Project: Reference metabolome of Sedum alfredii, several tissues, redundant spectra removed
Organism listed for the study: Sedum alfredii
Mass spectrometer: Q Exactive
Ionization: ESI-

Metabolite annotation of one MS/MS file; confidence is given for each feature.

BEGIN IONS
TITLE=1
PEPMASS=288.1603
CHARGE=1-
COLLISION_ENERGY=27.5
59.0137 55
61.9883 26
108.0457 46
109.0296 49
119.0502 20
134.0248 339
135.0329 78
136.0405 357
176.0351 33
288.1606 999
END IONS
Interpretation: Likely formula C17H23NO3 ([M-H]-, ion C17H22NO3-).
Peak assignments: 288.1606 precursor; 176.0351 C9H6NO3-; 136.0405 C7H6NO2-; 135.0329 C7H5NO2-•; 134.0248 C7H4NO2-; 119.0502 C8H7O-; 109.0296 C6H5O2-; 108.0457 C6H6NO-; 59.0137 C2H3O2-

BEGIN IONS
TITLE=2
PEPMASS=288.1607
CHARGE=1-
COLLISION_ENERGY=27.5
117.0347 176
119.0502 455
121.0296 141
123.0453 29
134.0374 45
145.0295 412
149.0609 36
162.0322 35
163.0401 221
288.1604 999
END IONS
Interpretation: Likely formula C17H23NO3 ([M-H]-, ion C17H22NO3-). Likely class: Cinnamic acids and derivatives.
Peak assignments: 288.1604 precursor; 163.0401 C9H7O3-; 149.0609 C9H9O2-; 145.0295 C9H5O2-; 123.0453 C7H7O2-; 121.0296 C7H5O2-; 119.0502 C8H7O-; 117.0347 C8H5O-

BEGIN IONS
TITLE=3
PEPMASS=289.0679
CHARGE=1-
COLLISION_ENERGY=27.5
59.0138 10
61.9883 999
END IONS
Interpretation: Composition C10H13N2O8-; not identified further.
